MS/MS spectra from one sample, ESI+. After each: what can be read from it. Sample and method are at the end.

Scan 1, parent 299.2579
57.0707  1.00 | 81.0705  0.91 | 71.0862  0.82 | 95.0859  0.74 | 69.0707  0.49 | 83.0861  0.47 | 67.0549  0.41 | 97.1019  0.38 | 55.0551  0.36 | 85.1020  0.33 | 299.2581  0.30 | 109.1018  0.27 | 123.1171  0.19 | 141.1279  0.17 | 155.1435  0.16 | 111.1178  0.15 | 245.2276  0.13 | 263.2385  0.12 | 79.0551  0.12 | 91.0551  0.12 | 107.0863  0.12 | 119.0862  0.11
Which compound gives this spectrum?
Ion C18H35O3+, likely [M+H]+ of C18H34O3; structure open. Class: Fatty Acyls. Estimated probability 0.83. CE 27.5.
Assigned peaks: m/z 55.0551 C4H7+ | m/z 57.0707 C4H9+ | m/z 67.0549 C5H7+ | m/z 69.0707 C5H9+ | m/z 71.0862 C5H11+ | m/z 79.0551 C6H7+ | m/z 81.0705 C6H9+ | m/z 83.0861 C6H11+ | m/z 85.1020 C6H13+ | m/z 91.0551 C7H7+ | m/z 95.0859 C7H11+ | m/z 97.1019 C7H13+ | m/z 107.0863 C8H11+ loss of C10H24O3 | m/z 109.1018 C8H13+ loss of C10H22O3 | m/z 111.1178 C8H15+ loss of C10H20O3 | m/z 119.0862 C9H11+ loss of C9H24O3 | m/z 123.1171 C9H15+ loss of C9H20O3 | m/z 141.1279 C9H17O+ loss of C9H18O2 | m/z 155.1435 C10H19O+ loss of C8H16O2 | m/z 245.2276 C18H29+ loss of 3 H2O | m/z 299.2581 C18H35O3+ precursor
Ranked candidates for C18H34O3 [M+H]+: 46% 9-Oxooctadecanoic acid, CCCCCCCCCC(=O)CCCCCCCC(=O)O | 5% 10-Oxooctadecanoic acid, CCCCCCCCC(=O)CCCCCCCCC(=O)O | 4% FA 18:1+1O, CCCCCCCCC1OC1CCCCCCCC(=O)O | 45% something else

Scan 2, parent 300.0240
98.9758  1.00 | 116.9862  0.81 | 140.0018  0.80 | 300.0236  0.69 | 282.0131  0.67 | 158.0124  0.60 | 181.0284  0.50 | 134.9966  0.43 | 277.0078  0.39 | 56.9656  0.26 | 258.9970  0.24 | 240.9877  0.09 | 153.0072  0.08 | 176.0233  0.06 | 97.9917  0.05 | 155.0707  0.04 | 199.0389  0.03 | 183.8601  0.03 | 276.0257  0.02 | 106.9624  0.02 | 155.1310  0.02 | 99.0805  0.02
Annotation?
Unknown. CE 27.5.

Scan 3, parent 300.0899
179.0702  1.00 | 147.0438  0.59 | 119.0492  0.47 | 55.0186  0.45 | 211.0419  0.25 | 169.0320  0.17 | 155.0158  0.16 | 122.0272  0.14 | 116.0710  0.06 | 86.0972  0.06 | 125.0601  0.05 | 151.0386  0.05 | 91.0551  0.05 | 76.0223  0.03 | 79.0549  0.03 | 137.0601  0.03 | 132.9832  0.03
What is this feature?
Ion C13H18NO5S+, likely [M+H]+ of C13H17NO5S; structure open. Estimated probability 0.97. CE 27.5.
Assigned peaks: m/z 55.0186 C3H3O+ | m/z 86.0972 C5H12N+ | m/z 91.0551 C7H7+ | m/z 116.0710 C5H10NO2+ loss of C8H8O3S | m/z 119.0492 C8H7O+ loss of C5H11NO4S | m/z 122.0272 C3H8NO2S+ loss of C10H10O3 | m/z 125.0601 C7H9O2+ loss of C6H9NO3S | m/z 147.0438 C9H7O2+ loss of C4H11NO3S | m/z 151.0386 C8H7O3+ loss of C5H11NO2S | m/z 155.0158 C7H7O2S+ loss of C6H11NO3 | m/z 169.0320 C8H9O2S+ loss of C5H9NO3 | m/z 179.0702 C10H11O3+ loss of C3H7NO2S | m/z 211.0419 C10H11O3S+ loss of C3H7NO2
Ranked candidates for C13H17NO5S [M+H]+: 16% COc1cc(C(=O)CCSCC(N)C(=O)O)ccc1O (in silico) | 84% something else

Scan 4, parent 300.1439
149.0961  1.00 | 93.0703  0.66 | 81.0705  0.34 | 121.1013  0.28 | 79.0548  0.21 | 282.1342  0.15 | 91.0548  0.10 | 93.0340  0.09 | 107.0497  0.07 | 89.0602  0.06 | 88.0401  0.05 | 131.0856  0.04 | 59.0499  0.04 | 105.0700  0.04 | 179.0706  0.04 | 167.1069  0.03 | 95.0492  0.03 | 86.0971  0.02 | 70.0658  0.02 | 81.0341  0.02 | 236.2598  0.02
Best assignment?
Ion C14H22NO6+, likely [M+H]+ of C14H21NO6; structure open. Class: Carboxylic acids and derivatives. Estimated probability 0.97. CE 27.5.
Assigned peaks: m/z 79.0548 C6H7+ | m/z 81.0705 C6H9+ | m/z 88.0401 C3H6NO2+ | m/z 89.0602 C4H9O2+ | m/z 91.0548 C7H7+ | m/z 93.0340 C6H5O+ | m/z 93.0703 C7H9+ | m/z 107.0497 C7H7O+ loss of C7H15NO5 | m/z 121.1013 C9H13+ loss of C5H9NO6 | m/z 131.0856 C10H11+ loss of C4H11NO6 | m/z 149.0961 C10H13O+ loss of C4H9NO5 | m/z 282.1342 C14H20NO5+ loss of H2O

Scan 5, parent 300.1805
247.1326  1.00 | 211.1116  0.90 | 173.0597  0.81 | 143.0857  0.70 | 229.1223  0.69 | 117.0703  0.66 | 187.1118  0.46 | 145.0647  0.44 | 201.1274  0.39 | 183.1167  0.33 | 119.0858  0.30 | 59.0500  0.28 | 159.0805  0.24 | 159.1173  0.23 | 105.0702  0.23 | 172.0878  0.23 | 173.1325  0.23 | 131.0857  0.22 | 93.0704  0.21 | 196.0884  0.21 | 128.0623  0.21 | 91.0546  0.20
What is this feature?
Ion C15H26NO5+, likely [M+NH4]+ of C15H22O5; structure open. Estimated probability 0.98. CE 27.5.
Assigned peaks: m/z 59.0500 C3H7O+ | m/z 91.0546 C7H7+ | m/z 93.0704 C7H9+ | m/z 105.0702 C8H9+ loss of C7H17NO5 | m/z 117.0703 C9H9+ loss of C6H17NO5 | m/z 119.0858 C9H11+ loss of C6H15NO5 | m/z 128.0623 C10H8+• | m/z 131.0857 C10H11+ loss of C5H15NO5 | m/z 143.0857 C11H11+ loss of C4H15NO5 | m/z 145.0647 C10H9O+ loss of C5H17NO4 | m/z 159.0805 C11H11O+ loss of C4H15NO4 | m/z 159.1173 C12H15+ loss of C3H11NO5 | m/z 172.0878 C12H12O+• | m/z 173.1325 C13H17+ loss of C2H9NO5 | m/z 183.1167 C14H15+ loss of CH11NO5 | m/z 187.1118 C13H15O+ loss of C2H11NO4 | m/z 196.0884 C14H12O+• | m/z 201.1274 C14H17O+ loss of CH9NO4 | m/z 211.1116 C15H15O+ loss of H11NO4 | m/z 229.1223 C15H17O2+ loss of H9NO3 | m/z 247.1326 C15H19O3+ loss of 2 H2O + NH3

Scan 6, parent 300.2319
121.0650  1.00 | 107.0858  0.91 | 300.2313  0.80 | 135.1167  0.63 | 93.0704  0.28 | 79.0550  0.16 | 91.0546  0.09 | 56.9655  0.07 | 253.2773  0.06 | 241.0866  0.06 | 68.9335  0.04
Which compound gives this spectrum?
The ion is C20H30NO+. Estimated probability 0.98. CE 27.5.
Assigned peaks: m/z 79.0550 C6H7+ | m/z 91.0546 C7H7+ | m/z 93.0704 C7H9+ | m/z 107.0858 C8H11+ loss of C12H19NO | m/z 121.0650 C8H9O+ loss of C12H21N | m/z 135.1167 C10H15+ loss of C10H15NO | m/z 300.2313 C20H30NO+ precursor

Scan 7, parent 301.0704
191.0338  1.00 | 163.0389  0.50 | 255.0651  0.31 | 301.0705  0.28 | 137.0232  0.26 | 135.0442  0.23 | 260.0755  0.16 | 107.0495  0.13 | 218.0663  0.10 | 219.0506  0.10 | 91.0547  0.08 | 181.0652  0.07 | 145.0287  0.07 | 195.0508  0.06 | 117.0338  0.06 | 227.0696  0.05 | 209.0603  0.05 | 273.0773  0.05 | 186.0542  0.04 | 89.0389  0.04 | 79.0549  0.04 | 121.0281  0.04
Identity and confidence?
The ion is C16H13O6+. Estimated probability 1.00. CE 27.5.
Assigned peaks: m/z 91.0547 C7H7+ | m/z 107.0495 C7H7O+ loss of C9H6O5 | m/z 117.0338 C8H5O+ loss of C8H8O5 | m/z 135.0442 C8H7O2+ loss of C8H6O4 | m/z 137.0232 C7H5O3+ loss of C9H8O3 | m/z 145.0287 C9H5O2+ loss of C7H8O4 | m/z 163.0389 C9H7O3+ loss of C7H6O3 | m/z 181.0652 C13H9O+ loss of C3H4O5 | m/z 191.0338 C10H7O4+ loss of C6H6O2 | m/z 209.0603 C14H9O2+ loss of C2H4O4 | m/z 227.0696 C14H11O3+ loss of C2H2O3 | m/z 255.0651 C15H11O4+ loss of CH2O2 | m/z 301.0705 C16H13O6+ precursor

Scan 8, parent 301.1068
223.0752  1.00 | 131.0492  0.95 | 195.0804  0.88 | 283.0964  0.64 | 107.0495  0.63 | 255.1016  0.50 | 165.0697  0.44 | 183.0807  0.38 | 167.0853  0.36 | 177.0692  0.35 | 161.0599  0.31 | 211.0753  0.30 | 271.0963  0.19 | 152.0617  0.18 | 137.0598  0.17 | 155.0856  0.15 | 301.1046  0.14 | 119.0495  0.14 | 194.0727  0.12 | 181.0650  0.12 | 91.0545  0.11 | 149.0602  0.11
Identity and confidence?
Ion C17H17O5+, likely [M+H]+ of C17H16O5; structure open. Estimated probability 0.95. CE 27.5.
Assigned peaks: m/z 91.0545 C7H7+ | m/z 107.0495 C7H7O+ loss of C10H10O4 | m/z 119.0495 C8H7O+ loss of C9H10O4 | m/z 131.0492 C9H7O+ loss of C8H10O4 | m/z 137.0598 C8H9O2+ loss of C9H8O3 | m/z 149.0602 C9H9O2+ loss of C8H8O3 | m/z 152.0617 C12H8+• | m/z 155.0856 C12H11+ loss of C5H6O5 | m/z 161.0599 C10H9O2+ loss of C7H8O3 | m/z 165.0697 C13H9+ loss of C4H8O5 | m/z 167.0853 C13H11+ loss of C4H6O5 | m/z 177.0692 C14H9+ loss of C3H8O5 | m/z 181.0650 C13H9O+ loss of C4H8O4 | m/z 183.0807 C13H11O+ loss of C4H6O4 | m/z 194.0727 C14H10O+• | m/z 195.0804 C14H11O+ loss of C3H6O4 | m/z 211.0753 C14H11O2+ loss of C3H6O3 | m/z 223.0752 C15H11O2+ loss of C2H6O3 | m/z 255.1016 C16H15O3+ loss of CH2O2 | m/z 271.0963 C16H15O4+ loss of CH2O | m/z 283.0964 C17H15O4+ loss of H2O | m/z 301.1046 C17H17O5+ precursor

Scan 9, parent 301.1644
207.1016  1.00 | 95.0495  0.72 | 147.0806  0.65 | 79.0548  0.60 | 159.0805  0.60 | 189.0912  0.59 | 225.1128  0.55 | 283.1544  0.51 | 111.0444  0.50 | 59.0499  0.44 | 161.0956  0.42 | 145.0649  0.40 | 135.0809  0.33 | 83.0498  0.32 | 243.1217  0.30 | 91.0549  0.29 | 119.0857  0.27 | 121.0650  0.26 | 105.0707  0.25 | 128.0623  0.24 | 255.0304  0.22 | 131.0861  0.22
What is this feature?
Ion C15H25O6+, likely [M+H]+ of C15H24O6; structure open. Estimated probability 0.91. CE 27.5.
Assigned peaks: m/z 59.0499 C3H7O+ | m/z 79.0548 C6H7+ | m/z 83.0498 C5H7O+ | m/z 91.0549 C7H7+ | m/z 95.0495 C6H7O+ | m/z 105.0707 C8H9+ loss of C7H16O6 | m/z 111.0444 C6H7O2+ loss of C9H18O4 | m/z 119.0857 C9H11+ loss of C6H14O6 | m/z 121.0650 C8H9O+ loss of C7H16O5 | m/z 128.0623 C10H8+• | m/z 131.0861 C10H11+ loss of C5H14O6 | m/z 135.0809 C9H11O+ loss of C6H14O5 | m/z 145.0649 C10H9O+ loss of C5H16O5 | m/z 147.0806 C10H11O+ loss of C5H14O5 | m/z 159.0805 C11H11O+ loss of C4H14O5 | m/z 161.0956 C11H13O+ loss of C4H12O5 | m/z 189.0912 C12H13O2+ loss of C3H12O4 | m/z 207.1016 C12H15O3+ loss of C3H10O3 | m/z 225.1128 C12H17O4+ loss of C3H8O2 | m/z 283.1544 C15H23O5+ loss of H2O

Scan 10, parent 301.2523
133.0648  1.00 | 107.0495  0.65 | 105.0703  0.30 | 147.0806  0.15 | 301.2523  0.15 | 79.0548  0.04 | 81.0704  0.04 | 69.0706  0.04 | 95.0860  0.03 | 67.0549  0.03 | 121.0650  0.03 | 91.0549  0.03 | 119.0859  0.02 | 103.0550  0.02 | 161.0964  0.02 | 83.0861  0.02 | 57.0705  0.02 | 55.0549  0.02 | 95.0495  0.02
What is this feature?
The ion is C21H33O+. Estimated probability 0.99. CE 27.5.
Assigned peaks: m/z 79.0548 C6H7+ | m/z 105.0703 C8H9+ loss of C13H24O | m/z 107.0495 C7H7O+ loss of C14H26 | m/z 133.0648 C9H9O+ loss of C12H24 | m/z 147.0806 C10H11O+ loss of C11H22 | m/z 301.2523 C21H33O+ precursor

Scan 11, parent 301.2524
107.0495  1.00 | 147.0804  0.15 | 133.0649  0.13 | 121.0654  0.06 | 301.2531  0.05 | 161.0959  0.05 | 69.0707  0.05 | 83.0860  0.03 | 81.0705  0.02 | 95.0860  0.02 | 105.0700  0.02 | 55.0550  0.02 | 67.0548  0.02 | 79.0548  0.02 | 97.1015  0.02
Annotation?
The ion is C21H33O+. Estimated probability 0.99. CE 27.5.
Assigned peaks: m/z 69.0707 C5H9+ | m/z 107.0495 C7H7O+ loss of C14H26 | m/z 121.0654 C8H9O+ loss of C13H24 | m/z 133.0649 C9H9O+ loss of C12H24 | m/z 147.0804 C10H11O+ loss of C11H22 | m/z 161.0959 C11H13O+ loss of C10H20 | m/z 301.2531 C21H33O+ precursor

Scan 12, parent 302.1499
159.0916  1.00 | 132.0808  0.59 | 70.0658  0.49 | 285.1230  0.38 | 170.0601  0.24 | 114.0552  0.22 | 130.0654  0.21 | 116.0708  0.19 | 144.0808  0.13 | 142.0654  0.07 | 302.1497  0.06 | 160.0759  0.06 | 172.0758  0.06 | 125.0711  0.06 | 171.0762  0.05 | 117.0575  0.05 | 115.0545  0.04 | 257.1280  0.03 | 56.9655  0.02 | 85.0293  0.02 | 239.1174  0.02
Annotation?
[M+H]+ of C16H19N3O3: trp-pro, NC(Cc1c[nH]c2ccccc12)C(=O)N1CCCC1C(=O)O, or an isomer much like it. Class: Carboxylic acids and derivatives. Estimated probability 0.93. CE 27.5.
Assigned peaks: m/z 70.0658 C4H8N+ | m/z 114.0552 C5H8NO2+ loss of C11H12N2O | m/z 115.0545 C9H7+ loss of C7H13N3O3 | m/z 116.0708 C5H10NO2+ loss of C11H10N2O | m/z 125.0711 C6H9N2O+ loss of C10H11NO2 | m/z 130.0654 C9H8N+ loss of C7H12N2O3 | m/z 132.0808 C9H10N+ loss of C7H10N2O3 | m/z 142.0654 C10H8N+ loss of C6H12N2O3 | m/z 144.0808 C10H10N+ loss of C6H10N2O3 | m/z 159.0916 C10H11N2+ loss of C6H9NO3 | m/z 160.0759 C10H10NO+ loss of C6H10N2O2 | m/z 170.0601 C11H8NO+ loss of C5H12N2O2 | m/z 171.0762 C7H11N2O3+ loss of C9H9N | m/z 172.0758 C11H10NO+ loss of C5H10N2O2 | m/z 285.1230 C16H17N2O3+ loss of NH3 | m/z 302.1497 C16H20N3O3+ precursor
Ranked candidates for C16H19N3O3 [M+H]+: 93% trp-pro, NC(Cc1c[nH]c2ccccc12)C(=O)N1CCCC1C(=O)O | 7% something else

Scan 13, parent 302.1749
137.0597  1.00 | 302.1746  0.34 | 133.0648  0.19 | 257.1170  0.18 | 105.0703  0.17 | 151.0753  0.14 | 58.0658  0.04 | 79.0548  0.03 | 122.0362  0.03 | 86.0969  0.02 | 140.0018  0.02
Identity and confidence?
The ion is C18H24NO3+. Estimated probability 0.99. CE 27.5.
Assigned peaks: m/z 105.0703 C8H9+ loss of C10H15NO3 | m/z 133.0648 C9H9O+ loss of C9H15NO2 | m/z 137.0597 C8H9O2+ loss of C10H15NO | m/z 151.0753 C9H11O2+ loss of C9H13NO | m/z 257.1170 C16H17O3+ loss of C2H7N | m/z 302.1746 C18H24NO3+ precursor

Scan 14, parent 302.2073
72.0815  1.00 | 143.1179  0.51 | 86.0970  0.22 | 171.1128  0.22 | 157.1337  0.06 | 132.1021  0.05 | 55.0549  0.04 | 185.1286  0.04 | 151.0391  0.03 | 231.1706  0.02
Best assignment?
Ion C14H28N3O4+, likely [M+H]+ of C14H27N3O4; structure open. Estimated probability 0.99. CE 27.5.
Assigned peaks: m/z 72.0815 C4H10N+ | m/z 86.0970 C5H12N+ | m/z 132.1021 C6H14NO2+ loss of C8H14N2O2 | m/z 143.1179 C7H15N2O+ loss of C7H13NO3 | m/z 157.1337 C8H17N2O+ loss of C6H11NO3 | m/z 171.1128 C8H15N2O2+ loss of C6H13NO2
Ranked candidates for C14H27N3O4 [M+H]+: 18% Ala-Val-Ile, CCC(C)C(NC(=O)C(NC(=O)C(C)N)C(C)C)C(=O)O | 12% Ala-Val-Leu, CC(C)CC(NC(=O)C(NC(=O)C(C)N)C(C)C)C(=O)O | 70% something else

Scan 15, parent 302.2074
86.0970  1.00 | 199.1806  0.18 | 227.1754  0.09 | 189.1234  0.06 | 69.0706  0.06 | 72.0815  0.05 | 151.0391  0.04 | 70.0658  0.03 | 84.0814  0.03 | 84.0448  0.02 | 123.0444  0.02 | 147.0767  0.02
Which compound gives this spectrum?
Ion C14H28N3O4+, likely [M+H]+ of C14H27N3O4; structure open. Estimated probability 0.94. CE 27.5.
Assigned peaks: m/z 69.0706 C5H9+ | m/z 72.0815 C4H10N+ | m/z 86.0970 C5H12N+ | m/z 189.1234 C8H17N2O3+ loss of C6H11NO | m/z 199.1806 C11H23N2O+ loss of C3H5NO3 | m/z 227.1754 C12H23N2O2+ loss of C2H5NO2

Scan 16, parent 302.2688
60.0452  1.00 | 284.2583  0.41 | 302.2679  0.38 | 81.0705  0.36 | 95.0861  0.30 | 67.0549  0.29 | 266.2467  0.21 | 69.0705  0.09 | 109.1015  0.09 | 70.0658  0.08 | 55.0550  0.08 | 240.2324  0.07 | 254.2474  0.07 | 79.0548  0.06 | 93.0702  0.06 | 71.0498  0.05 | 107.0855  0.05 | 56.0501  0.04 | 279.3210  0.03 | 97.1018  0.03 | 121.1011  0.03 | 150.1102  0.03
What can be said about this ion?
Ion C17H36NO3+, likely [M+H]+ of C17H35NO3; structure open. Estimated probability 0.93. CE 27.5.
Assigned peaks: m/z 55.0550 C4H7+ | m/z 56.0501 C3H6N+ | m/z 60.0452 C2H6NO+ | m/z 67.0549 C5H7+ | m/z 69.0705 C5H9+ | m/z 70.0658 C4H8N+ | m/z 71.0498 C4H7O+ | m/z 79.0548 C6H7+ | m/z 81.0705 C6H9+ | m/z 93.0702 C7H9+ | m/z 95.0861 C7H11+ | m/z 107.0855 C8H11+ loss of C9H25NO3 | m/z 109.1015 C8H13+ loss of C9H23NO3 | m/z 240.2324 C15H30NO+ loss of C2H6O2 | m/z 254.2474 C16H32NO+ loss of CH4O2 | m/z 284.2583 C17H34NO2+ loss of H2O | m/z 302.2679 C17H36NO3+ precursor

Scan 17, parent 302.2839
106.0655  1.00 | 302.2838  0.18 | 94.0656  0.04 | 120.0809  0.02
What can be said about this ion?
The ion is C21H36N+. Estimated probability 1.00. CE 27.5.
Assigned peaks: m/z 106.0655 C7H8N+ loss of C14H28 | m/z 302.2838 C21H36N+ precursor

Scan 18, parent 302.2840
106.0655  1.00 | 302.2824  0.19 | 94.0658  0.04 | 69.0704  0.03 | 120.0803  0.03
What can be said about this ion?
The ion is C21H36N+. Estimated probability 1.00. CE 27.5.
Assigned peaks: m/z 94.0658 C6H8N+ | m/z 106.0655 C7H8N+ loss of C14H28 | m/z 302.2824 C21H36N+ precursor

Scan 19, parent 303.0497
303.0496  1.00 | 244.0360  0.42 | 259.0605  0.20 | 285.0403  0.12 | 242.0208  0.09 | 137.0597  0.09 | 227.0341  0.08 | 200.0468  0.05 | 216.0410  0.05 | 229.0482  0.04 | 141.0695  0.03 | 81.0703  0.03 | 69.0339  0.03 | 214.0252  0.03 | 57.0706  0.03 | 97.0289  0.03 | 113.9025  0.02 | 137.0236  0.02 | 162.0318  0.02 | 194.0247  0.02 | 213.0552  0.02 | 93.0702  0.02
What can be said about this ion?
The ion is C15H11O7+. Estimated probability 0.99. CE 27.5.
Assigned peaks: m/z 69.0339 C4H5O+ | m/z 97.0289 C5H5O2+ | m/z 137.0236 C7H5O3+ loss of C8H6O4 | m/z 141.0695 C11H9+ loss of C4H2O7 | m/z 200.0468 C12H8O3+• | m/z 213.0552 C13H9O3+ loss of C2H2O4 | m/z 216.0410 C12H8O4+• | m/z 227.0341 C13H7O4+ loss of C2H4O3 | m/z 244.0360 C13H8O5+• | m/z 259.0605 C14H11O5+ loss of CO2 | m/z 285.0403 C15H9O6+ loss of H2O | m/z 303.0496 C15H11O7+ precursor

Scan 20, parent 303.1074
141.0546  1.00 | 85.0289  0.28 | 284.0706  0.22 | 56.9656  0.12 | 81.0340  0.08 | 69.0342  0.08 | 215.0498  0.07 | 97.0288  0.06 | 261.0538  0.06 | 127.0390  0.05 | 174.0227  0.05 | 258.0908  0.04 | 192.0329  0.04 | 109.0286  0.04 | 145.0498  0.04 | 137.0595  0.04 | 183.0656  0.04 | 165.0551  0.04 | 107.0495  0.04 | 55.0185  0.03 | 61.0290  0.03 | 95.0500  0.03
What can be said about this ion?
Ion C13H19O8+, likely [M+H]+ of C13H18O8; structure open. Estimated probability 0.94. CE 27.5.
Assigned peaks: m/z 69.0342 C4H5O+ | m/z 81.0340 C5H5O+ | m/z 85.0289 C4H5O2+ | m/z 97.0288 C5H5O2+ | m/z 109.0286 C6H5O2+ loss of C7H14O6 | m/z 127.0390 C6H7O3+ loss of C7H12O5 | m/z 141.0546 C7H9O3+ loss of C6H10O5 | m/z 145.0498 C6H9O4+ loss of C7H10O4

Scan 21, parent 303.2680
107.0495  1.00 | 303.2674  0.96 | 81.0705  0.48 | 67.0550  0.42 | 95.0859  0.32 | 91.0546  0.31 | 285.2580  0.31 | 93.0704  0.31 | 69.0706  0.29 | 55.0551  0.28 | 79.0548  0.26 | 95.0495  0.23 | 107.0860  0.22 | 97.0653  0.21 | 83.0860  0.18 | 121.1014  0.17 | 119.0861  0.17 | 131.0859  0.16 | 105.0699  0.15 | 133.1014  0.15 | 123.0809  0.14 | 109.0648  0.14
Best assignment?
The ion is C21H35O+. Estimated probability 1.00. CE 27.5.
Assigned peaks: m/z 55.0551 C4H7+ | m/z 67.0550 C5H7+ | m/z 69.0706 C5H9+ | m/z 79.0548 C6H7+ | m/z 81.0705 C6H9+ | m/z 83.0860 C6H11+ | m/z 91.0546 C7H7+ | m/z 93.0704 C7H9+ | m/z 95.0495 C6H7O+ | m/z 95.0859 C7H11+ | m/z 97.0653 C6H9O+ | m/z 105.0699 C8H9+ loss of C13H26O | m/z 107.0495 C7H7O+ loss of C14H28 | m/z 107.0860 C8H11+ loss of C13H24O | m/z 109.0648 C7H9O+ loss of C14H26 | m/z 119.0861 C9H11+ loss of C12H24O | m/z 121.1014 C9H13+ loss of C12H22O | m/z 123.0809 C8H11O+ loss of C13H24 | m/z 131.0859 C10H11+ loss of C11H24O | m/z 133.1014 C10H13+ loss of C11H22O | m/z 285.2580 C21H33+ loss of H2O | m/z 303.2674 C21H35O+ precursor

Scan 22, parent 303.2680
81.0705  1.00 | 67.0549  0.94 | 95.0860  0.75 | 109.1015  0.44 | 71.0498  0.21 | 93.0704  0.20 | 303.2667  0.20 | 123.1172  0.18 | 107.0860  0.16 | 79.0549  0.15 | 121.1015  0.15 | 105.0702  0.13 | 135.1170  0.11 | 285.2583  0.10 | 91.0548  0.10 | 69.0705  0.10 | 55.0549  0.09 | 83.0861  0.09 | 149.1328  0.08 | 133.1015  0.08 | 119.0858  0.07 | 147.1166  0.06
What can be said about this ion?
The ion is C21H35O+. Estimated probability 1.00. CE 27.5.
Assigned peaks: m/z 55.0549 C4H7+ | m/z 67.0549 C5H7+ | m/z 69.0705 C5H9+ | m/z 71.0498 C4H7O+ | m/z 79.0549 C6H7+ | m/z 81.0705 C6H9+ | m/z 83.0861 C6H11+ | m/z 91.0548 C7H7+ | m/z 93.0704 C7H9+ | m/z 95.0860 C7H11+ | m/z 105.0702 C8H9+ loss of C13H26O | m/z 107.0860 C8H11+ loss of C13H24O | m/z 109.1015 C8H13+ loss of C13H22O | m/z 119.0858 C9H11+ loss of C12H24O | m/z 121.1015 C9H13+ loss of C12H22O | m/z 123.1172 C9H15+ loss of C12H20O | m/z 133.1015 C10H13+ loss of C11H22O | m/z 135.1170 C10H15+ loss of C11H20O | m/z 147.1166 C11H15+ loss of C10H20O | m/z 149.1328 C11H17+ loss of C10H18O | m/z 285.2583 C21H33+ loss of H2O | m/z 303.2667 C21H35O+ precursor

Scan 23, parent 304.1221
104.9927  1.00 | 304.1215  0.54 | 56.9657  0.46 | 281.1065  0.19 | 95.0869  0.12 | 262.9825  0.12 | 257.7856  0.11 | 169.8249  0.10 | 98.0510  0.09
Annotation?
Not annotated. CE 27.5.

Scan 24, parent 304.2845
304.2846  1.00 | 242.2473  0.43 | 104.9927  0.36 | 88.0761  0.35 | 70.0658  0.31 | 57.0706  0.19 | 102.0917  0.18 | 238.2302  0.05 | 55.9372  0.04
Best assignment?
The ion is C17H38NO3+. Estimated probability 1.00. CE 27.5.
Assigned peaks: m/z 57.0706 C4H9+ | m/z 242.2473 C15H32NO+ loss of C2H6O2 | m/z 304.2846 C17H38NO3+ precursor

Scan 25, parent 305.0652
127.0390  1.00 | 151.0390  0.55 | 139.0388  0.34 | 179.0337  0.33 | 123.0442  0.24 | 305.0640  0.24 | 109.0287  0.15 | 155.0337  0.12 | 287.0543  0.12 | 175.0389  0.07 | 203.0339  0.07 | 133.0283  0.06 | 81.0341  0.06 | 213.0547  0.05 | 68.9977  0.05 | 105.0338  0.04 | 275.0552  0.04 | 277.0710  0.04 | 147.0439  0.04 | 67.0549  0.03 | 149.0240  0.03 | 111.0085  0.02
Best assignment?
The ion is C15H13O7+. Estimated probability 1.00. CE 27.5.
Assigned peaks: m/z 68.9977 C3HO2+ | m/z 81.0341 C5H5O+ | m/z 105.0338 C7H5O+ | m/z 109.0287 C6H5O2+ loss of C9H8O5 | m/z 123.0442 C7H7O2+ loss of C8H6O5 | m/z 127.0390 C6H7O3+ loss of C9H6O4 | m/z 133.0283 C8H5O2+ loss of C7H8O5 | m/z 139.0388 C7H7O3+ loss of C8H6O4 | m/z 151.0390 C8H7O3+ loss of C7H6O4 | m/z 155.0337 C7H7O4+ loss of C8H6O3 | m/z 175.0389 C10H7O3+ loss of C5H6O4 | m/z 179.0337 C9H7O4+ loss of C6H6O3 | m/z 203.0339 C11H7O4+ loss of C4H6O3 | m/z 213.0547 C13H9O3+ loss of C2H4O4 | m/z 305.0640 C15H13O7+ precursor

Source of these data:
Study organism: Ginkgo biloba
Mass spectrometer: Q Exactive
Data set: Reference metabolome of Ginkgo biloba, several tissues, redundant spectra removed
